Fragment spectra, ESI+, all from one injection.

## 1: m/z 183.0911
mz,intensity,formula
53.039,26,C4H5+ (loss of C8H6N2)
63.022,66,C5H3+ (loss of C7H8N2)
64.017,24,C4H2N+ (loss of C8H9N)
65.036,39,
75.020,15,
77.039,100,C6H5+ (loss of C6H6N2)
78.042,24,
80.046,20,
87.022,23,
88.030,42,
89.037,87,C7H5+ (loss of C5H6N2)
90.046,20,
114.037,25,
126.047,37,
127.054,30,C10H7+ (loss of C2H4N2)
129.051,19,
138.034,18,
139.053,34,C11H7+ (loss of CH4N2)
140.056,15,
154.067,17,
155.069,18,
166.058,18,
-> Likely formula C12H10N2 ([M+H]+, ion C12H11N2+). Retention time: 103 s.
Candidates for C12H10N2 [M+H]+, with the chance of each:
  5,10-dihydrophenazine, c1ccc2c(c1)Nc1ccccc1N2 (10%)
  other (90%)

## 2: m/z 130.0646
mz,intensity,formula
50.015,62,
51.022,100,C4H3+ (loss of C5H5N)
52.027,12,
54.031,3,
62.015,2,
62.928,5,
63.023,8,C5H3+ (loss of C4H5N)
74.015,6,
75.021,13,
77.037,24,C6H5+ phenyl
86.016,7,
89.036,5,
-> Neutral formula C9H7N ([M+H]+); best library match Quinoline, SMILES c1ccc2ncccc2c1. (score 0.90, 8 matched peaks). Retention time: 98 s.

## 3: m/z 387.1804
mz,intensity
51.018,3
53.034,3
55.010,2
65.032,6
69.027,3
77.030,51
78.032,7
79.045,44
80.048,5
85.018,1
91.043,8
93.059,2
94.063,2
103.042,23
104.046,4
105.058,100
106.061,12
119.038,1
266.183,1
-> Unknown. Retention time: 117 s.

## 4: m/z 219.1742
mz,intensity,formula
51.022,20,C4H3+ (loss of C11H20O)
53.037,21,C4H5+ (loss of C11H18O)
65.039,46,C5H5+ (loss of C10H18O)
66.041,8,
67.048,7,
77.038,100,C6H5+ (loss of C9H18O)
78.043,2,
79.034,3,
79.055,15,C6H7+ (loss of C9H16O)
91.052,25,C7H7+ (loss of C8H16O)
92.055,27,
104.058,10,
105.069,23,C8H9+ (loss of C7H14O)
115.054,13,C9H7+ (loss of C6H16O)
116.061,5,
117.067,5,
127.051,8,
128.060,21,
131.052,6,
141.073,11,
-> Composition C15H23O+; not identified further. Retention time: 106 s.

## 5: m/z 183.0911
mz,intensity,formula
51.022,100,C4H3+ (loss of C8H8N2)
52.029,42,
62.013,17,
63.022,65,C5H3+ (loss of C7H8N2)
64.025,16,
65.039,42,C5H5+ (loss of C7H6N2)
76.030,29,
77.038,68,C6H5+ (loss of C6H6N2)
78.042,16,
88.027,22,
89.039,99,C7H5+ (loss of C5H6N2)
99.022,19,
101.036,57,
103.045,20,
113.037,34,C9H5+ (loss of C3H6N2)
114.042,37,
127.053,45,C10H7+ (loss of C2H4N2)
128.046,25,
137.042,22,
139.051,54,
140.047,53,
153.058,15,
-> Likely formula C12H10N2 ([M+H]+, ion C12H11N2+). Retention time: 102 s.
Candidates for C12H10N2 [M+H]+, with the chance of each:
  5,10-dihydrophenazine, c1ccc2c(c1)Nc1ccccc1N2 (7%)
  9H-carbazol-3-amine, Nc1ccc2[nH]c3ccccc3c2c1 (5%)
  other (88%)

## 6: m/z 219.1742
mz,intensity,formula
51.023,27,C4H3+ (loss of C11H20O)
53.039,22,C4H5+ (loss of C11H18O)
55.053,17,C4H7+ (loss of C11H16O)
57.069,11,C4H9+ (loss of C11H14O)
65.039,29,C5H5+ (loss of C10H18O)
77.038,100,C6H5+ (loss of C9H18O)
78.044,10,
79.054,27,C6H7+ (loss of C9H16O)
80.962,6,
81.070,10,C6H9+ (loss of C9H14O)
91.054,68,C7H7+ (loss of C8H16O)
92.057,15,
103.053,10,C8H7+ (loss of C7H16O)
105.068,10,C8H9+ (loss of C7H14O)
106.069,8,
115.052,49,C9H7+ (loss of C6H16O)
117.070,12,C9H9+ (loss of C6H14O)
128.061,32,
129.070,10,
131.048,10,
155.082,7,
172.086,12,
-> Composition C15H23O+; not identified further. Retention time: 104 s.

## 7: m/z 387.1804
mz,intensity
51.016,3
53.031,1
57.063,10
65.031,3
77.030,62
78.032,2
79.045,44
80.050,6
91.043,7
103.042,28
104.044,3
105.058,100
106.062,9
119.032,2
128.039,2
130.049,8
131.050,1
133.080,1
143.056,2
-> Not annotated. Retention time: 112 s.

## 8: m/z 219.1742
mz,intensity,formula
51.023,24,C4H3+ (loss of C11H20O)
53.037,9,C4H5+ (loss of C11H18O)
54.043,15,
65.038,39,C5H5+ (loss of C10H18O)
66.045,10,
67.054,16,C5H7+ (loss of C10H16O)
75.022,7,
77.039,42,C6H5+ (loss of C9H18O)
78.040,6,
79.053,43,C6H7+ (loss of C9H16O)
89.035,7,
91.054,100,C7H7+ (loss of C8H16O)
102.044,10,
103.054,11,C8H7+ (loss of C7H16O)
115.055,27,C9H7+ (loss of C6H16O)
117.065,6,
127.053,13,
128.063,52,
129.070,14,
130.080,6,
144.054,14,
165.073,8,
-> Composition C15H23O+; not identified further. Retention time: 105 s.

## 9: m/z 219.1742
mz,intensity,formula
53.037,31,C4H5+ (loss of C11H18O)
55.016,6,C3H3O+ (loss of C12H20)
55.053,9,C4H7+ (loss of C11H16O)
65.039,43,C5H5+ (loss of C10H18O)
71.061,9,
77.038,50,C6H5+ (loss of C9H18O)
78.043,31,
79.053,20,C6H7+ (loss of C9H16O)
89.037,10,C7H5+ (loss of C8H18O)
91.054,100,C7H7+ (loss of C8H16O)
92.055,11,
93.057,9,
103.053,19,C8H7+ (loss of C7H16O)
104.059,13,
107.046,10,
115.053,56,C9H7+ (loss of C6H16O)
117.067,11,
127.052,13,
128.062,46,
129.068,5,
151.043,8,
157.064,24,
-> Composition C15H23O+; not identified further. Retention time: 106 s.

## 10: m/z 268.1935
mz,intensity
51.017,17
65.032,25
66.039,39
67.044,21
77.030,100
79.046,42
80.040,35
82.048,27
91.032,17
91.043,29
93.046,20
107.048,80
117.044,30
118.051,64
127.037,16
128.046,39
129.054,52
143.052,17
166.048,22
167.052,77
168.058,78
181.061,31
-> No annotation. Retention time: 113 s.

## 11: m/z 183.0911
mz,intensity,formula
51.022,37,C4H3+ (loss of C8H8N2)
53.038,20,C4H5+ (loss of C8H6N2)
61.007,28,
63.023,96,C5H3+ (loss of C7H8N2)
64.017,25,C4H2N+ (loss of C8H9N)
65.037,61,C5H5+ (loss of C7H6N2)
75.022,38,
77.038,100,C6H5+ (loss of C6H6N2)
79.040,22,
87.021,22,
89.038,58,C7H5+ (loss of C5H6N2)
112.030,29,
113.038,34,C9H5+ (loss of C3H6N2)
114.046,32,
115.054,22,C9H7+ (loss of C3H4N2)
126.042,38,
127.053,28,C10H7+ (loss of C2H4N2)
128.049,40,C9H6N+ (loss of C3H5N)
138.031,18,
139.055,43,C11H7+ (loss of CH4N2)
140.049,30,C10H6N+ (loss of C2H5N)
154.064,37,C11H8N+ (loss of CH3N)
-> Likely formula C12H10N2 ([M+H]+, ion C12H11N2+). Retention time: 102 s.
Candidates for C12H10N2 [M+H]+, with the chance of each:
  5,10-dihydrophenazine, c1ccc2c(c1)Nc1ccccc1N2 (22%)
  other (78%)

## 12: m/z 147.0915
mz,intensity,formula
51.023,82,C4H3+ (loss of C5H8N2)
52.017,6,C3H2N+ (loss of C6H9N)
52.029,18,
63.022,33,C5H3+ (loss of C4H8N2)
64.019,9,C4H2N+ (loss of C5H9N)
65.037,5,C5H5+ (loss of C4H6N2)
77.038,100,C6H5+ (loss of C3H6N2)
78.041,8,
89.041,17,
90.040,8,
104.051,18,
105.048,7,
131.059,7,C8H7N2+ (loss of CH4)
-> Composition C9H11N2+; not identified further. Retention time: 133 s.

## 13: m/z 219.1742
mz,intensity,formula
51.023,20,C4H3+ (loss of C11H20O)
61.008,5,
64.025,4,
65.038,22,C5H5+ (loss of C10H18O)
69.067,4,
77.038,72,C6H5+ (loss of C9H18O)
78.044,6,
79.054,28,C6H7+ (loss of C9H16O)
89.037,6,C7H5+ (loss of C8H18O)
91.053,100,C7H7+ (loss of C8H16O)
92.057,8,
102.044,4,
103.055,7,C8H7+ (loss of C7H16O)
105.071,5,C8H9+ (loss of C7H14O)
115.055,34,C9H7+ (loss of C6H16O)
116.059,8,
127.053,3,
128.061,18,
129.068,14,
131.076,4,
133.063,4,
142.069,3,
-> Composition C15H23O+; not identified further. Retention time: 104 s.

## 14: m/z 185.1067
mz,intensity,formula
51.022,22,C4H3+ (loss of C8H10N2)
52.017,21,C3H2N+ (loss of C9H11N)
52.027,31,
53.039,90,C4H5+ (loss of C8H8N2)
54.043,37,
55.037,20,
63.022,64,C5H3+ (loss of C7H10N2)
64.016,15,
65.039,33,C5H5+ (loss of C7H8N2)
66.047,22,
76.031,19,
78.031,20,
80.048,100,C5H6N+ (loss of C7H7N)
81.053,35,
89.026,15,
93.058,30,
107.061,37,C6H7N2+ (loss of C6H6)
108.064,21,
114.035,14,
114.048,19,
139.052,16,C11H7+ (loss of CH6N2)
140.047,33,
-> Likely formula C12H12N2 ([M+H]+, ion C12H13N2+). Retention time: 109 s.
Candidates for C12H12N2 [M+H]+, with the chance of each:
  N-Phenyl-1,4-benzenediamine, Nc1ccc(Nc2ccccc2)cc1 (8%)
  2-N-phenylbenzene-1,2-diamine, Nc1ccccc1Nc1ccccc1 (5%)
  other (87%)

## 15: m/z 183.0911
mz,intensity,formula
51.023,72,C4H3+ (loss of C8H8N2)
62.016,17,
63.022,100,C5H3+ (loss of C7H8N2)
64.020,19,C4H2N+ (loss of C8H9N)
65.038,29,C5H5+ (loss of C7H6N2)
75.021,32,
77.038,37,C6H5+ (loss of C6H6N2)
79.047,21,
87.022,44,
89.038,80,C7H5+ (loss of C5H6N2)
113.038,39,C9H5+ (loss of C3H6N2)
114.042,19,
115.052,24,
125.039,18,
127.053,29,C10H7+ (loss of C2H4N2)
128.052,23,
139.054,42,C11H7+ (loss of CH4N2)
140.049,39,C10H6N+ (loss of C2H5N)
154.064,40,C11H8N+ (loss of CH3N)
155.065,20,
165.050,18,
179.057,17,
-> Likely formula C12H10N2 ([M+H]+, ion C12H11N2+). Retention time: 101 s.

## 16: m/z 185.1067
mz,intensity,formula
50.016,20,
51.022,54,C4H3+ (loss of C8H10N2)
52.017,25,C3H2N+ (loss of C9H11N)
53.038,40,C4H5+ (loss of C8H8N2)
54.041,16,
62.015,17,
63.024,16,C5H3+ (loss of C7H10N2)
65.038,40,C5H5+ (loss of C7H8N2)
66.046,50,
75.023,13,
77.037,7,C6H5+ (loss of C6H8N2)
78.034,8,C5H4N+ (loss of C7H9N)
80.049,100,C5H6N+ (loss of C7H7N)
87.024,8,
89.039,23,C7H5+ (loss of C5H8N2)
90.041,13,
92.048,16,C6H6N+ (loss of C6H7N)
105.043,7,C6H5N2+ (loss of C6H8)
107.058,17,
114.043,6,
139.054,26,C11H7+ (loss of CH6N2)
140.051,8,
-> Likely formula C12H12N2 ([M+H]+, ion C12H13N2+). Retention time: 108 s.

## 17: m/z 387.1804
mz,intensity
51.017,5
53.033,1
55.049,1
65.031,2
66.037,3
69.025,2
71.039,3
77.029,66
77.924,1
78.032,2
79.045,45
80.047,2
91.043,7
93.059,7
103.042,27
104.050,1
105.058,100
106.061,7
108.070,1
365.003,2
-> No confident match or formula. Retention time: 117 s.

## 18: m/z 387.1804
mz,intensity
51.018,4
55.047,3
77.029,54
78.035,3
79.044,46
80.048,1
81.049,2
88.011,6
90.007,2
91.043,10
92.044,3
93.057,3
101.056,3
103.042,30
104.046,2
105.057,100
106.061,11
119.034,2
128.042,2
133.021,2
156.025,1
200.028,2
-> No confident match or formula. Retention time: 118 s.

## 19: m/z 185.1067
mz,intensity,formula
50.014,11,
51.023,37,C4H3+ (loss of C8H10N2)
52.016,11,C3H2N+ (loss of C9H11N)
53.038,26,C4H5+ (loss of C8H8N2)
54.040,26,
63.023,10,C5H3+ (loss of C7H10N2)
64.028,12,
65.038,79,C5H5+ (loss of C7H8N2)
66.046,37,
77.036,15,
78.032,10,C5H4N+ (loss of C7H9N)
80.049,100,C5H6N+ (loss of C7H7N)
81.052,32,
89.038,21,C7H5+ (loss of C5H8N2)
91.041,16,
99.024,12,
101.037,11,C8H5+ (loss of C4H8N2)
107.060,22,C6H7N2+ (loss of C6H6)
113.038,18,C9H5+ (loss of C3H8N2)
139.055,25,C11H7+ (loss of CH6N2)
140.050,19,C10H6N+ (loss of C2H7N)
182.069,10,
-> Likely formula C12H12N2 ([M+H]+, ion C12H13N2+). Retention time: 108 s.

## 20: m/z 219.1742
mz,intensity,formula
51.022,40,C4H3+ (loss of C11H20O)
53.037,26,C4H5+ (loss of C11H18O)
55.054,22,C4H7+ (loss of C11H16O)
63.020,19,
65.039,67,C5H5+ (loss of C10H18O)
77.038,66,C6H5+ (loss of C9H18O)
78.041,31,
79.054,64,C6H7+ (loss of C9H16O)
89.035,11,
90.030,18,
91.054,100,C7H7+ (loss of C8H16O)
92.056,18,
103.054,26,C8H7+ (loss of C7H16O)
104.060,26,
105.069,16,C8H9+ (loss of C7H14O)
115.056,26,
116.058,13,
117.071,21,C9H9+ (loss of C6H14O)
127.053,12,
128.062,29,
141.069,12,
143.086,10,
-> Composition C15H23O+; not identified further. Retention time: 104 s.

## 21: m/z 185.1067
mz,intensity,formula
50.014,11,
51.023,26,C4H3+ (loss of C8H10N2)
52.024,6,
53.040,29,C4H5+ (loss of C8H8N2)
54.033,22,C3H4N+ (loss of C9H9N)
62.017,6,
63.022,19,C5H3+ (loss of C7H10N2)
65.038,56,C5H5+ (loss of C7H8N2)
66.044,9,
77.038,14,C6H5+ (loss of C6H8N2)
78.086,9,
80.049,100,C5H6N+ (loss of C7H7N)
81.054,13,
88.031,11,
93.057,22,
107.061,13,C6H7N2+ (loss of C6H6)
108.063,8,
113.038,10,C9H5+ (loss of C3H8N2)
114.042,6,
138.048,6,
139.055,16,C11H7+ (loss of CH6N2)
140.048,10,C10H6N+ (loss of C2H7N)
-> Likely formula C12H12N2 ([M+H]+, ion C12H13N2+). Retention time: 109 s.

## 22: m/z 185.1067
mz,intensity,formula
51.022,58,C4H3+ (loss of C8H10N2)
53.038,100,C4H5+ (loss of C8H8N2)
54.033,26,C3H4N+ (loss of C9H9N)
54.041,19,
65.026,17,
65.039,53,C5H5+ (loss of C7H8N2)
66.042,43,
75.022,37,
76.018,12,
77.038,25,C6H5+ (loss of C6H8N2)
78.031,15,
80.049,95,C5H6N+ (loss of C7H7N)
81.050,12,
89.038,22,C7H5+ (loss of C5H8N2)
90.047,14,
92.049,39,C6H6N+ (loss of C6H7N)
101.036,12,
107.059,18,C6H7N2+ (loss of C6H6)
115.056,22,
125.035,12,
139.053,16,C11H7+ (loss of CH6N2)
140.048,11,C10H6N+ (loss of C2H7N)
-> Likely formula C12H12N2 ([M+H]+, ion C12H13N2+). Retention time: 107 s.

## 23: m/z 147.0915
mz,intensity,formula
50.014,8,
51.023,100,C4H3+ (loss of C5H8N2)
52.027,6,
62.015,2,
63.025,7,
64.027,3,
65.039,8,C5H5+ (loss of C4H6N2)
66.045,1,
75.006,2,
75.021,6,
77.039,78,C6H5+ (loss of C3H6N2)
78.043,2,
88.020,2,
89.038,11,C7H5+ (loss of C2H6N2)
90.043,4,
91.053,3,
104.048,17,C7H6N+ (loss of C2H5N)
105.047,3,
131.058,9,
-> Composition C9H11N2+; not identified further. Retention time: 132 s.

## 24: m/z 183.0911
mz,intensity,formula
51.023,100,C4H3+ (loss of C8H8N2)
62.014,28,
63.022,53,C5H3+ (loss of C7H8N2)
65.039,18,C5H5+ (loss of C7H6N2)
66.041,17,
74.014,12,
76.029,12,
77.038,37,C6H5+ (loss of C6H6N2)
80.049,20,C5H6N+ (loss of C7H5N)
86.017,13,
88.029,19,
89.037,29,C7H5+ (loss of C5H6N2)
101.038,18,C8H5+ (loss of C4H6N2)
102.045,30,
113.039,20,C9H5+ (loss of C3H6N2)
114.044,21,
115.053,12,C9H7+ (loss of C3H4N2)
126.045,12,
128.049,15,C9H6N+ (loss of C3H5N)
139.052,14,
140.048,37,C10H6N+ (loss of C2H5N)
154.060,13,
-> Likely formula C12H10N2 ([M+H]+, ion C12H11N2+). Retention time: 101 s.
Candidates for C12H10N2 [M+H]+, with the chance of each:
  5,10-dihydrophenazine, c1ccc2c(c1)Nc1ccccc1N2 (7%)
  9H-carbazol-3-amine, Nc1ccc2[nH]c3ccccc3c2c1 (5%)
  other (88%)

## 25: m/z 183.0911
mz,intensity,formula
50.013,28,
51.022,82,C4H3+ (loss of C8H8N2)
52.030,78,
54.032,46,C3H4N+ (loss of C9H7N)
62.013,64,
63.022,52,C5H3+ (loss of C7H8N2)
64.030,76,
65.039,100,C5H5+ (loss of C7H6N2)
75.022,63,
76.027,60,
77.037,97,C6H5+ (loss of C6H6N2)
80.049,43,C5H6N+ (loss of C7H5N)
89.039,29,C7H5+ (loss of C5H6N2)
91.048,32,
101.037,51,
113.038,76,C9H5+ (loss of C3H6N2)
115.054,31,C9H7+ (loss of C3H4N2)
126.042,36,
127.051,64,
128.053,31,
139.054,71,C11H7+ (loss of CH4N2)
140.054,33,
-> Likely formula C12H10N2 ([M+H]+, ion C12H11N2+). Retention time: 103 s.
Candidates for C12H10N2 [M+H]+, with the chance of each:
  5,10-dihydrophenazine, c1ccc2c(c1)Nc1ccccc1N2 (22%)
  other (78%)

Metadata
Organism or sample type: Antarctic bacteria
Instrument: Agilent QTOF
Medium: CGA
Project: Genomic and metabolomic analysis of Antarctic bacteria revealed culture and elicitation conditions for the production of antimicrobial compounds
Keywords: Metabolome, Antarctic, Bacteria
